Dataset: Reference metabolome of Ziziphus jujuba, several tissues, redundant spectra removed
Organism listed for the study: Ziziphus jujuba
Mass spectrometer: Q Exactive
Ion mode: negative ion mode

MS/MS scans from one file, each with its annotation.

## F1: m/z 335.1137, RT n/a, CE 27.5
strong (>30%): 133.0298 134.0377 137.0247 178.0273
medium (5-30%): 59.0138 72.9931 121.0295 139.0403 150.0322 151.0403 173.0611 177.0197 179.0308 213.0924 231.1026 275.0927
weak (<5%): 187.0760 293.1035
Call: Formula only (level 4): C17H20O7, [M-H]-.
Peaks: 275.0927: C15H15O5- | 231.1026: C14H15O3- | 213.0924: C14H13O2- | 178.0273: C9H6O4-• | 177.0197: C9H5O4- | 173.0611: C11H9O2- | 151.0403: C8H7O3- | 139.0403: C7H7O3- | 137.0247: C7H5O3- | 134.0377: C8H6O2-• | 133.0298: C8H5O2- | 121.0295: C7H5O2- | 72.9931: C2HO3- | 59.0138: C2H3O2-

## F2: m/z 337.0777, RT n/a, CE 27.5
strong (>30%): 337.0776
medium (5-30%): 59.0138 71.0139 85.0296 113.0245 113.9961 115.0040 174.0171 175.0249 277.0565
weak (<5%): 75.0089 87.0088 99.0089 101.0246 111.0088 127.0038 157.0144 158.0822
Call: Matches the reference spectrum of ascorbyl glucoside. Formula C12H18O11, ion [M-H]-, structure O=C1OC(C(O)CO)C(O)=C1OC1OC(CO)C(O)C(O)C1O. Isomers are not excluded. (Lipids and lipid-like molecules > Fatty Acyls).
Peaks: 337.0776: precursor | 277.0565: C10H13O9- | 174.0171: C6H6O6-• | 157.0144: C6H5O5- | 127.0038: C5H3O4- | 115.0040: C4H3O4- | 113.9961: C4H2O4-• | 113.0245: C5H5O3- | 111.0088: C5H3O3- | 101.0246: C4H5O3- | 99.0089: C4H3O3- | 87.0088: C3H3O3- | 85.0296: C4H5O2- | 75.0089: C2H3O3- | 71.0139: C3H3O2- | 59.0138: C2H3O2-

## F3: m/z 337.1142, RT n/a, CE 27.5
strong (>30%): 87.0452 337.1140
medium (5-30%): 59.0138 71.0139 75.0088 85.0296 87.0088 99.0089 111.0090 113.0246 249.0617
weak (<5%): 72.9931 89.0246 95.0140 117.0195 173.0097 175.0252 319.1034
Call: Likely formula C13H22O10 ([M-H]-, ion C13H21O10-).
Peaks: 337.1140: precursor | 249.0617: C9H13O8- | 173.0097: C6H5O6- | 113.0246: C5H5O3- | 111.0090: C5H3O3- | 99.0089: C4H3O3- | 95.0140: C5H3O2- | 87.0452: C4H7O2- | 87.0088: C3H3O3- | 85.0296: C4H5O2- | 75.0088: C2H3O3- | 71.0139: C3H3O2- | 59.0138: C2H3O2-

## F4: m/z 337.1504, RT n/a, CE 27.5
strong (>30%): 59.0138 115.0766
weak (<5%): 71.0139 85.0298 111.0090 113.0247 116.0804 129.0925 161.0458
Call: Likely formula C12H22O7 ([M+CH3COO]-, ion C14H25O9-).
Peaks: 115.0766: C6H11O2- | 113.0247: C5H5O3- | 111.0090: C5H3O3- | 59.0138: C2H3O2-

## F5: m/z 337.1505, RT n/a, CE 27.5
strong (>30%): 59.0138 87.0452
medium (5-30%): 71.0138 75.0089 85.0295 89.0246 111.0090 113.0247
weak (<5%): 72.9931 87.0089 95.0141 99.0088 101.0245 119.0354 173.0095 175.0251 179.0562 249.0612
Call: Likely formula C14H26O9 ([M-H]-, ion C14H25O9-).
Peaks: 173.0095: C6H5O6- | 113.0247: C5H5O3- | 111.0090: C5H3O3- | 89.0246: C3H5O3- | 87.0452: C4H7O2- | 87.0089: C3H3O3- | 85.0295: C4H5O2- | 75.0089: C2H3O3- | 71.0138: C3H3O2- | 59.0138: C2H3O2-

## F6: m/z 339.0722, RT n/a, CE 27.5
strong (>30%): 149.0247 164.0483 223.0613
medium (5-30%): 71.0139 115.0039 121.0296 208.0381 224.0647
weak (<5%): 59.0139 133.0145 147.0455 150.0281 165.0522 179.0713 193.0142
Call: C15H16O9, seen as [M-H]-. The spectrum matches Sinapoyl malate, COc1cc(C=CC(=O)OC(CC(=O)O)C(=O)O)cc(OC)c1O (MSI level 2). Class: Phenylpropanoids and polyketides / Cinnamic acids and derivatives.
Peaks: 223.0613: C11H11O5- from *OC(=O)C=Cc1cc(OC)c(O)c(OC)c1 | 193.0142: C9H5O5- | 179.0713: C10H11O3- from *C=Cc1cc(OC)c(O)c(OC)c1 | 164.0483: C9H8O3-• | 149.0247: C8H5O3- | 147.0455: C9H7O2- | 133.0145: C4H5O5- from *OC(CC(=O)O)C(=O)O | 121.0296: C7H5O2- | 115.0039: C4H3O4- from *C(CC(=O)O)C(=O)O | 71.0139: C3H3O2-

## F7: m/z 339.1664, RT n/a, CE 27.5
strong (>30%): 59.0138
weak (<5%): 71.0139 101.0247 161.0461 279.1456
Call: Likely formula C12H24O7 ([M+CH3COO]-, ion C14H27O9-).
Peaks: 279.1456: C12H23O7- | 59.0138: C2H3O2-

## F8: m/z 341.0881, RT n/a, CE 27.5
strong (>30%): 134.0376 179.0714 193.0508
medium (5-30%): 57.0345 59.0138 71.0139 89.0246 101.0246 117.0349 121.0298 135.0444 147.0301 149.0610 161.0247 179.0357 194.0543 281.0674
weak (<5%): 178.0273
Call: Likely formula C15H18O9 ([M-H]-, ion C15H17O9-). Class: Cinnamic acids and derivatives.
Peaks: 281.0674: C13H13O7- | 193.0508: C10H9O4- | 179.0714: C10H11O3- | 179.0357: C9H7O4- | 161.0247: C9H5O3- | 149.0610: C9H9O2- | 147.0301: C5H7O5- | 135.0444: C8H7O2- | 134.0376: C8H6O2-• | 121.0298: C7H5O2- | 117.0349: C8H5O- | 101.0246: C4H5O3- | 89.0246: C3H5O3- | 71.0139: C3H3O2- | 59.0138: C2H3O2- | 57.0345: C3H5O-

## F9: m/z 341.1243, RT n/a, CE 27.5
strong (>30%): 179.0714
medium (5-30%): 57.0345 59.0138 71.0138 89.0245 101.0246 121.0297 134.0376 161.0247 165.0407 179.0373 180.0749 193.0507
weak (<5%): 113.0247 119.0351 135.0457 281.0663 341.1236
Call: Likely formula C16H22O8 ([M-H]-, ion C16H21O8-). Class: Organooxygen compounds.
Peaks: 341.1236: precursor | 281.0663: C13H13O7- | 193.0507: C10H9O4- | 179.0714: C10H11O3- | 165.0407: C5H9O6- | 161.0247: C9H5O3- | 135.0457: C8H7O2- | 134.0376: C8H6O2-• | 121.0297: C7H5O2- | 119.0351: C4H7O4- | 101.0246: C4H5O3- | 89.0245: C3H5O3- | 71.0138: C3H3O2- | 59.0138: C2H3O2- | 57.0345: C3H5O-
Chance of each structure for C16H22O8 [M-H]-: 9% Myzodendrone, CC(=O)CCc1ccc(O)c(OC2OC(CO)C(O)C(O)C2O)c1 | 6% CC(=O)CCc1ccc(OC2OC(CO)C(O)C(O)C2O)c(O)c1 | 85% something else

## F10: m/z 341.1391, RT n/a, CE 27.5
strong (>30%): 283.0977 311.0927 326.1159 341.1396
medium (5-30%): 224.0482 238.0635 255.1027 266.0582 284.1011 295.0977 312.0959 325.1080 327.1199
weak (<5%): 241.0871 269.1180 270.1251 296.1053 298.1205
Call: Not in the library, but it fragments like 3-(3,4-dimethoxyphenyl)-6-hydroxy-4-methyl-2H-chromen-2-one (COc1ccc(-c2c(C)c3cc(O)ccc3oc2=O)cc1OC) offset by +30.0470 = +C2H6. Likely C20H22O5, observed as [M-H]-. Treat the relationship as a lead only.
Peaks: 341.1396: precursor | 326.1159: C19H18O5-• | 325.1080: C19H17O5- | 311.0927: C18H15O5- | 295.0977: C18H15O4- | 283.0977: C17H15O4- | 269.1180: C17H17O3- | 255.1027: C16H15O3-

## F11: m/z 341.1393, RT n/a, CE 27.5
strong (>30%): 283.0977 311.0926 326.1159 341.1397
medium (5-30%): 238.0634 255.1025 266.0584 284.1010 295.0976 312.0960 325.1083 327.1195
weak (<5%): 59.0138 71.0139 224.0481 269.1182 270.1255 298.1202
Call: Level 3: related to the [M-H]- ion of 3-(3,4-dimethoxyphenyl)-6-hydroxy-4-methyl-2H-chromen-2-one, COc1ccc(-c2c(C)c3cc(O)ccc3oc2=O)cc1OC, with +C2H6 (+30.0470 Da). Formula C20H22O5, [M-H]-. The formula is firmer than the structure.
Peaks: 341.1397: precursor | 326.1159: C19H18O5-• | 325.1083: C19H17O5- | 311.0926: C18H15O5- | 295.0976: C18H15O4- | 283.0977: C17H15O4- | 269.1182: C17H17O3- | 255.1025: C16H15O3-

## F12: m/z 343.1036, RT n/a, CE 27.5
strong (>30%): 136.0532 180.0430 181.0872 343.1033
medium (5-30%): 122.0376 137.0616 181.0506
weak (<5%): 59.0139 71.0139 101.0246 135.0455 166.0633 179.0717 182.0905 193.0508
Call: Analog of gentisic acid 5-O-beta-glucoside (O=C(O)c1cc(OC2OC(CO)C(O)C(O)C2O)ccc1O); mass difference +28.0313, +C2H4. Likely C15H20O9, observed as [M-H]-. Treat the relationship as a lead only.
Peaks: 343.1033: precursor | 193.0508: C10H9O4- | 181.0506: C9H9O4- | 180.0430: C9H8O4-• | 179.0717: C10H11O3- | 137.0616: C8H9O2- | 136.0532: C8H8O2-• | 101.0246: C4H5O3- | 71.0139: C3H3O2-

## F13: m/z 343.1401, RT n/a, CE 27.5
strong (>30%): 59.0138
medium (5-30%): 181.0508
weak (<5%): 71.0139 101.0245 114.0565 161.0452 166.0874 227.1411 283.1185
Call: Likely formula C16H24O8 ([M-H]-, ion C16H23O8-).
Peaks: 181.0508: C9H9O4- | 71.0139: C3H3O2- | 59.0138: C2H3O2-

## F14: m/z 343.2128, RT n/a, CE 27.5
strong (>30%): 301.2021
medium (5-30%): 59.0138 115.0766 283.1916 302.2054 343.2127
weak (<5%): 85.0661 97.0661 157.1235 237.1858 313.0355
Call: Composition C18H31O6-; not identified further.
Peaks: 343.2127: precursor | 301.2021: C16H29O5- | 283.1916: C16H27O4- | 115.0766: C6H11O2- | 59.0138: C2H3O2-

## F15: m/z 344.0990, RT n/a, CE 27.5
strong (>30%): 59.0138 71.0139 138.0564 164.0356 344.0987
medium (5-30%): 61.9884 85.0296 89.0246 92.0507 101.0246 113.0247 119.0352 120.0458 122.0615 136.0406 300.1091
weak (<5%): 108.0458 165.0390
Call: Composition C14H18NO9-; not identified further.
Peaks: 344.0987: precursor | 300.1091: C13H18NO7- | 164.0356: C8H6NO3- | 138.0564: C7H8NO2- | 136.0406: C7H6NO2- | 122.0615: C7H8NO- | 120.0458: C7H6NO- | 119.0352: C4H7O4- | 113.0247: C5H5O3- | 108.0458: C6H6NO- | 101.0246: C4H5O3- | 92.0507: C6H6N- | 89.0246: C3H5O3- | 85.0296: C4H5O2- | 71.0139: C3H3O2- | 59.0138: C2H3O2-

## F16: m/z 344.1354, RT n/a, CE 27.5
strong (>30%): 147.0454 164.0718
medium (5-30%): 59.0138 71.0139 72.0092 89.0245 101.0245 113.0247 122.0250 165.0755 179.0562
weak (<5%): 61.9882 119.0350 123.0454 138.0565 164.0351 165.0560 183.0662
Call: Composition C15H22NO8-; not identified further.
Peaks: 179.0562: C6H11O6- | 164.0718: C9H10NO2- | 164.0351: C8H6NO3- | 147.0454: C9H7O2- | 122.0250: C6H4NO2- | 119.0350: C4H7O4- | 113.0247: C5H5O3- | 101.0245: C4H5O3- | 89.0245: C3H5O3- | 72.0092: C2H2NO2- | 71.0139: C3H3O2- | 59.0138: C2H3O2-
Chance of each structure for C15H23NO8 [M-H]-: 34% NC(Cc1ccccc1)C(=O)OC(O)C(O)C(O)C(O)C(O)CO | 8% O=C(O)C(Cc1ccccc1)NC(O)C(O)C(O)C(O)C(O)CO | 58% something else

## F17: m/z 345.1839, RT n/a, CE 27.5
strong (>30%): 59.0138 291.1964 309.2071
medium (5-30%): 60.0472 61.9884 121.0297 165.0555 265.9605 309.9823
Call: Composition C18H30ClO4-; not identified further. Class: Fatty Acyls.
Peaks: 309.2071: C18H29O4- | 291.1964: C18H27O3- | 165.0555: C9H9O3- | 121.0297: C7H5O2- | 59.0138: C2H3O2-

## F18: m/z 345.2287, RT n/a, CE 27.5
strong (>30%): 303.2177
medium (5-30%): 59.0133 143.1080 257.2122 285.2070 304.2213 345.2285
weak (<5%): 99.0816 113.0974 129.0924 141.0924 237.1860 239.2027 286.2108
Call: Composition C18H33O6-; not identified further. Class: Fatty Acyls.
Peaks: 345.2285: precursor | 303.2177: C16H31O5- | 285.2070: C16H29O4- | 257.2122: C15H29O3- | 237.1860: C15H25O2- | 143.1080: C8H15O2- | 129.0924: C7H13O2- | 113.0974: C7H13O- | 59.0133: C2H3O2-

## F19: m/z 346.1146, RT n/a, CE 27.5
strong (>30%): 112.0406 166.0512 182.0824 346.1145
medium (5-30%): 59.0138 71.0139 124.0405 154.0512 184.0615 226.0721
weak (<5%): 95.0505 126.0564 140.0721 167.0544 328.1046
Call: Likely formula C14H21NO9 ([M-H]-, ion C14H20NO9-).
Peaks: 346.1145: precursor | 226.0721: C10H12NO5- | 184.0615: C8H10NO4- | 182.0824: C9H12NO3- | 166.0512: C8H8NO3- | 154.0512: C7H8NO3- | 140.0721: C7H10NO2- | 126.0564: C6H8NO2- | 124.0405: C6H6NO2- | 112.0406: C5H6NO2- | 95.0505: C6H7O- | 71.0139: C3H3O2- | 59.0138: C2H3O2-

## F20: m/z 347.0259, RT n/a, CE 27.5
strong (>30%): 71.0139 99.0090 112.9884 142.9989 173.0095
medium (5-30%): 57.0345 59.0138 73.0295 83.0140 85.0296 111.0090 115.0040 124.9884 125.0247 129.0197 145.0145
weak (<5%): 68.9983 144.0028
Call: Composition C12H11O12-; not identified further.
Peaks: 173.0095: C6H5O6- | 145.0145: C5H5O5- | 142.9989: C5H3O5- | 129.0197: C5H5O4- | 125.0247: C6H5O3- | 115.0040: C4H3O4- | 112.9884: C4HO4- | 111.0090: C5H3O3- | 99.0090: C4H3O3- | 85.0296: C4H5O2- | 83.0140: C4H3O2- | 73.0295: C3H5O2- | 71.0139: C3H3O2- | 68.9983: C3HO2- | 59.0138: C2H3O2- | 57.0345: C3H5O-
